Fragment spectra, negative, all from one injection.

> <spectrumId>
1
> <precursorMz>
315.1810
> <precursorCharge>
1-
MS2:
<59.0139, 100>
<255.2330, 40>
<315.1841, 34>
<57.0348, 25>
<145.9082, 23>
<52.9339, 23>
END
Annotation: Ion formula C16H27O6-; adduct and structure open. RT 20.9 min. Collision energy 30.
Assigned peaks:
m/z 57.0348 C3H5O-
m/z 59.0139 C2H3O2-
m/z 315.1841 precursor

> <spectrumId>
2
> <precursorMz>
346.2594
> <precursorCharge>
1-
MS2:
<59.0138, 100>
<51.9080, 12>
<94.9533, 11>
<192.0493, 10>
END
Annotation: Ion formula C18H36NO5-; adduct and structure open. RT 20.9 min. Collision energy 30.
Assigned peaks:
m/z 59.0138 C2H3O2-

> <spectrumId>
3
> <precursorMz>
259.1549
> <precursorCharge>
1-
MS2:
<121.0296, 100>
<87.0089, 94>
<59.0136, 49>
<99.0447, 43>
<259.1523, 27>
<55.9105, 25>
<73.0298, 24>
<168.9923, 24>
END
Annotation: Ion formula C13H23O5-; adduct and structure open. RT 20.9 min. Collision energy 30.
Assigned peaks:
m/z 59.0136 C2H3O2-
m/z 73.0298 C3H5O2- (loss of C10H18O3)
m/z 87.0089 C3H3O3- (loss of C10H20O2)
m/z 99.0447 C5H7O2- (loss of C8H16O3)
m/z 121.0296 C7H5O2- (loss of C6H18O3)
m/z 259.1523 precursor

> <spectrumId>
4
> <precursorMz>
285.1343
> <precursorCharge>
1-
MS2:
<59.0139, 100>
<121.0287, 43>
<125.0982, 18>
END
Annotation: Ion formula C14H21O6-; adduct and structure open. RT 20.9 min. Collision energy 30.
Assigned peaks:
m/z 59.0139 C2H3O2-
m/z 121.0287 C7H5O2- (loss of C7H16O4)
m/z 125.0982 C8H13O- (loss of C6H8O5)

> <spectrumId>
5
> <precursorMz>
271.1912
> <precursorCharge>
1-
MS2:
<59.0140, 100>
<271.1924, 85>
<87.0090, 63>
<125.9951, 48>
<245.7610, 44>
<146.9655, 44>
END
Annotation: Ion formula C15H27O4-; adduct and structure open. RT 20.9 min. Collision energy 30.
Assigned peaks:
m/z 59.0140 C2H3O2-
m/z 87.0090 C3H3O3- (loss of C12H24O)
m/z 271.1924 precursor

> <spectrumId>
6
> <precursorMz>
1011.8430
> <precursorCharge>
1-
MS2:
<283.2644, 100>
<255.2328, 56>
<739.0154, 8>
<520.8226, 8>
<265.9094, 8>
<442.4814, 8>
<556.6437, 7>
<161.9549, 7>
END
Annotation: Not annotated. RT 20.9 min. Collision energy 30.

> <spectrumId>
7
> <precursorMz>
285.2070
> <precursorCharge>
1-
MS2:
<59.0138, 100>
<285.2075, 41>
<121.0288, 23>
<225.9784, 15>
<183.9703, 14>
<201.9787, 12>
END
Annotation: Ion formula C16H29O4-; adduct and structure open. RT 21.0 min. Collision energy 30.
Assigned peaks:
m/z 59.0138 C2H3O2-
m/z 121.0288 C7H5O2- (loss of C9H24O2)
m/z 285.2075 precursor

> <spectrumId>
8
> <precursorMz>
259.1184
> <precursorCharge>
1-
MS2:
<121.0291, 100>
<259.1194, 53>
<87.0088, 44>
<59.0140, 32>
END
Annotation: Ion formula C12H19O6-; adduct and structure open. RT 21.0 min. Collision energy 30.
Assigned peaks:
m/z 59.0140 C2H3O2-
m/z 87.0088 C3H3O3- (loss of C9H16O3)
m/z 121.0291 C7H5O2- (loss of C5H14O4)
m/z 259.1194 precursor

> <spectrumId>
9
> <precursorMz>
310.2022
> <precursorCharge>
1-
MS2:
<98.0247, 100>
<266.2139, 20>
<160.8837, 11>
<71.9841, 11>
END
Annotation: Ion formula C17H28NO4-; adduct and structure open. RT 21.0 min. Collision energy 30.
Assigned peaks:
m/z 98.0247 C4H4NO2-

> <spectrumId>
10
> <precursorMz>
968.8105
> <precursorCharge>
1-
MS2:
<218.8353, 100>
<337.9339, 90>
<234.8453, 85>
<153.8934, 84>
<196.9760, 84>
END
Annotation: No annotation. RT 21.0 min. Collision energy 30.

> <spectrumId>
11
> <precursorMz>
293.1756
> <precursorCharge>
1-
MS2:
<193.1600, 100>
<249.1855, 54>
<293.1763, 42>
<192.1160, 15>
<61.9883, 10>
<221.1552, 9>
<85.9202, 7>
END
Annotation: Ion formula C17H25O4-; adduct and structure open. RT 21.0 min. Collision energy 30.
Assigned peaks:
m/z 192.1160 C12H16O2-•
m/z 193.1600 C13H21O- (loss of C4H4O3)
m/z 221.1552 C14H21O2- (loss of C3H4O2)
m/z 249.1855 C16H25O2- (loss of CO2)
m/z 293.1763 precursor

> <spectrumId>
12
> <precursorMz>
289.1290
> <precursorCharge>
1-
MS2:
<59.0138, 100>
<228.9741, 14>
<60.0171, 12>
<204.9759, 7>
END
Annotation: Ion formula C13H21O7-; adduct and structure open. This ion alone may not settle the call. RT 21.0 min. Collision energy 30.
Assigned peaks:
m/z 59.0138 C2H3O2-

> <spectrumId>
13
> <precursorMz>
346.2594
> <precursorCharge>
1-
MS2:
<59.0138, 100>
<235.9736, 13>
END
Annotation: Ion formula C18H36NO5-; adduct and structure open. RT 21.0 min. Collision energy 30.
Assigned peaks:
m/z 59.0138 C2H3O2-
Possible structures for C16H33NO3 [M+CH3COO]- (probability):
Lauryl diethanolamide, CCCCCCCCCCCC(=O)N(CCO)CCO 0.28
N-[2-(2-hydroxyethoxy)ethyl]dodecanamide, CCCCCCCCCCCC(=O)NCCOCCO 0.04
something else 0.68

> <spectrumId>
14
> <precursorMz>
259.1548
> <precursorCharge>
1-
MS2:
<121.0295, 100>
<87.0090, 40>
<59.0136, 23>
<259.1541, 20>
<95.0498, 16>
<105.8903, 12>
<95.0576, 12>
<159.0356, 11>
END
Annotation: Ion formula C13H23O5-; adduct and structure open. RT 21.0 min. Collision energy 30.
Assigned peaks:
m/z 59.0136 C2H3O2-
m/z 87.0090 C3H3O3- (loss of C10H20O2)
m/z 95.0498 C6H7O- (loss of C7H16O4)
m/z 121.0295 C7H5O2- (loss of C6H18O3)
m/z 259.1541 precursor

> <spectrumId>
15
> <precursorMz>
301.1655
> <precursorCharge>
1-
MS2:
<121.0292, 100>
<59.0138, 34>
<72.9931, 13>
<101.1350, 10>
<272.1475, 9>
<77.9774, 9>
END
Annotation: Ion formula C15H25O6-; adduct and structure open. RT 21.0 min. Collision energy 30.
Assigned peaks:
m/z 59.0138 C2H3O2-
m/z 72.9931 C2HO3-
m/z 121.0292 C7H5O2- (loss of C8H20O4)

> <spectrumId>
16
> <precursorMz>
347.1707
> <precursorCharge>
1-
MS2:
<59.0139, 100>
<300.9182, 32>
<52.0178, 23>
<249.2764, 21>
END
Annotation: Ion formula C16H27O8-; adduct and structure open. RT 21.0 min. Collision energy 30.
Assigned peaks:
m/z 59.0139 C2H3O2-

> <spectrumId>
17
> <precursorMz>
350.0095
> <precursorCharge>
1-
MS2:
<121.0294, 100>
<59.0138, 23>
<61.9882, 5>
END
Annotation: No confident match or formula. RT 21.0 min. Collision energy 30.

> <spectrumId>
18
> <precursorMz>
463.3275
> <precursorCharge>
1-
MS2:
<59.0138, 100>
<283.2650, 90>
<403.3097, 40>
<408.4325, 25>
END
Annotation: Ion formula C24H47O8-; adduct and structure open. This ion alone may not settle the call. RT 21.0 min. Collision energy 30.
Assigned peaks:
m/z 59.0138 C2H3O2-
m/z 283.2650 C18H35O2- (loss of C6H12O6)

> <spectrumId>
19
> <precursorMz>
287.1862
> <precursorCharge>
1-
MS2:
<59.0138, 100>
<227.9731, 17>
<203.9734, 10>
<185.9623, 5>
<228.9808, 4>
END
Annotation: Ion formula C15H27O5-; adduct and structure open. This ion alone may not settle the call. RT 21.0 min. Collision energy 30.
Assigned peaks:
m/z 59.0138 C2H3O2-

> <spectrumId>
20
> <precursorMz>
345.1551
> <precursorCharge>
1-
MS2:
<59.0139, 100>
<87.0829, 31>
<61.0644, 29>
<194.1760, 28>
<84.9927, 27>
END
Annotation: Ion formula C16H25O8-; adduct and structure open. RT 21.1 min. Collision energy 30.
Assigned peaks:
m/z 59.0139 C2H3O2-
m/z 84.9927 C3HO3-

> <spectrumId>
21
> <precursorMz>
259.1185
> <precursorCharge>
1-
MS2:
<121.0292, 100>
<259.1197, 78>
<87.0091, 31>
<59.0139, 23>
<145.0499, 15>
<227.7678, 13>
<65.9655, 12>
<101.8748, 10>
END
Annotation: Ion formula C12H19O6-; adduct and structure open. RT 21.1 min. Collision energy 30.
Assigned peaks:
m/z 59.0139 C2H3O2-
m/z 87.0091 C3H3O3- (loss of C9H16O3)
m/z 121.0292 C7H5O2- (loss of C5H14O4)
m/z 145.0499 C6H9O4- (loss of C6H10O2)
m/z 259.1197 precursor

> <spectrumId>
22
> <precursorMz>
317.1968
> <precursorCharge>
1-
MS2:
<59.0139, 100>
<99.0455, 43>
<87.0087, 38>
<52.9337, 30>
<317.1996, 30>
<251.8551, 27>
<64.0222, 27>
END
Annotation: Ion formula C16H29O6-; adduct and structure open. RT 21.1 min. Collision energy 30.
Assigned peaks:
m/z 59.0139 C2H3O2-
m/z 87.0087 C3H3O3-
m/z 99.0455 C5H7O2-
m/z 317.1996 precursor

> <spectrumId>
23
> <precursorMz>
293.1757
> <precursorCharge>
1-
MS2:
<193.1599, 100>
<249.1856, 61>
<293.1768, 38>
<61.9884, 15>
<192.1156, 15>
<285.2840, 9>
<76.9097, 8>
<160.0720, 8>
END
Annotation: Ion formula C17H25O4-; adduct and structure open. RT 21.1 min. Collision energy 30.
Assigned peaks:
m/z 192.1156 C12H16O2-•
m/z 193.1599 C13H21O- (loss of C4H4O3)
m/z 249.1856 C16H25O2- (loss of CO2)
m/z 293.1768 precursor

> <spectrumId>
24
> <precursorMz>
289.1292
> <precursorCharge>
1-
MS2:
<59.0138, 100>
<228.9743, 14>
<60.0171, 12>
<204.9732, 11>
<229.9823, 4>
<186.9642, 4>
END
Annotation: Ion formula C13H21O7-; adduct and structure open. This ion alone may not settle the call. RT 21.1 min. Collision energy 30.
Assigned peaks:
m/z 59.0138 C2H3O2-

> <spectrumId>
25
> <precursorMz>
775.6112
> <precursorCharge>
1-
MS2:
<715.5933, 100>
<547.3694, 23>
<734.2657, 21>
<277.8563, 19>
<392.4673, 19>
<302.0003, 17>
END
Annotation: No confident match or formula. RT 21.1 min. Collision energy 30.

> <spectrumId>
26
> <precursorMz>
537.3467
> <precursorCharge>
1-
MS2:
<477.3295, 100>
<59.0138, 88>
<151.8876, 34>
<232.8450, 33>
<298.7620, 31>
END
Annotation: Unknown. RT 21.1 min. Collision energy 30.

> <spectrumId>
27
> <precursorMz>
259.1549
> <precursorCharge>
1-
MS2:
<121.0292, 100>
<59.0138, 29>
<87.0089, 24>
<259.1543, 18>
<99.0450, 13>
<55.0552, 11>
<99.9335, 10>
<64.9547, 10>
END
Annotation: Ion formula C13H23O5-; adduct and structure open. RT 21.1 min. Collision energy 30.
Assigned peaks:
m/z 55.0552 C4H7-
m/z 59.0138 C2H3O2-
m/z 87.0089 C3H3O3- (loss of C10H20O2)
m/z 99.0450 C5H7O2- (loss of C8H16O3)
m/z 121.0292 C7H5O2- (loss of C6H18O3)
m/z 259.1543 precursor

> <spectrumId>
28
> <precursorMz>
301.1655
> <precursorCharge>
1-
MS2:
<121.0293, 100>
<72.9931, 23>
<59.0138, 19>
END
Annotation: Ion formula C15H25O6-; adduct and structure open. RT 21.1 min. Collision energy 30.
Assigned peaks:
m/z 59.0138 C2H3O2-
m/z 72.9931 C2HO3-
m/z 121.0293 C7H5O2- (loss of C8H20O4)

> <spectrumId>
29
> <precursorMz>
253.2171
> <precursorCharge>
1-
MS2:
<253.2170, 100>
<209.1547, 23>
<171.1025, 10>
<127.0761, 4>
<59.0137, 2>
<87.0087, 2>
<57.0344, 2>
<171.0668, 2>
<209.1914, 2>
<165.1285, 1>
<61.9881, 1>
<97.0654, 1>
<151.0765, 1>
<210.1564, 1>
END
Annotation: Likely formula C16H30O2 ([M-H]-, ion C16H29O2-). Likely class: Fatty Acyls. RT 21.1 min. Collision energy 30.
Assigned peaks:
m/z 57.0344 C3H5O- (loss of C13H24O)
m/z 59.0137 C2H3O2- (loss of C14H26)
m/z 97.0654 C6H9O- (loss of C10H20O)
m/z 127.0761 C7H11O2- (loss of C9H18)
m/z 165.1285 C11H17O- (loss of C5H12O)
m/z 209.1547 C13H21O2- (loss of C3H8)
m/z 209.1914 C14H25O- (loss of C2H4O)
m/z 253.2170 precursor

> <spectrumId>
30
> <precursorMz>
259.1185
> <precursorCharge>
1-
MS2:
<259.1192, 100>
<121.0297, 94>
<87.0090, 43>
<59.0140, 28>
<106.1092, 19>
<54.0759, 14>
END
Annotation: Ion formula C12H19O6-; adduct and structure open. RT 21.2 min. Collision energy 30.
Assigned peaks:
m/z 59.0140 C2H3O2-
m/z 87.0090 C3H3O3- (loss of C9H16O3)
m/z 121.0297 C7H5O2- (loss of C5H14O4)
m/z 259.1192 precursor

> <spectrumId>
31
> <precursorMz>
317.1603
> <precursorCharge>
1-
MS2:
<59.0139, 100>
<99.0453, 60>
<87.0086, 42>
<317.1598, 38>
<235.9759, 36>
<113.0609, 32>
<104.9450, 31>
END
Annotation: Best ion formula, uncertain: C15H25O7-. RT 21.2 min. Collision energy 30.
Assigned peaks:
m/z 59.0139 C2H3O2-
m/z 87.0086 C3H3O3-
m/z 99.0453 C5H7O2-
m/z 113.0609 C6H9O2-
m/z 317.1598 precursor

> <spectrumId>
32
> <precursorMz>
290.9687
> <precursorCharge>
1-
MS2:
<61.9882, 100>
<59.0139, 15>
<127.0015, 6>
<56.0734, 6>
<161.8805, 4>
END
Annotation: No annotation. RT 21.2 min. Collision energy 30.

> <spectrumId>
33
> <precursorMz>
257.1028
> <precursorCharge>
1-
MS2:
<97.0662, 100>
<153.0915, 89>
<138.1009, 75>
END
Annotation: Ion formula C12H17O6-; adduct and structure open. RT 21.2 min. Collision energy 30.
Assigned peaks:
m/z 97.0662 C6H9O- (loss of C6H8O5)
m/z 153.0915 C9H13O2- (loss of C3H4O4)

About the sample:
Sample origin: Caenorhabditis elegans
Instrument: Thermo Orbitrap ID-X Tribrid
Preparation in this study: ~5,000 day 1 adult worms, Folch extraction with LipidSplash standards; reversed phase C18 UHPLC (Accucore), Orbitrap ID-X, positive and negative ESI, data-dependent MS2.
Medium: NGM plates with OP50, 51 mM NaCl
Material: whole worms (day 1 adults)
Genotype: osm-8(dr170) mutant
Method: negative mode lipidomics, C18
Time: day 1 adult
Study: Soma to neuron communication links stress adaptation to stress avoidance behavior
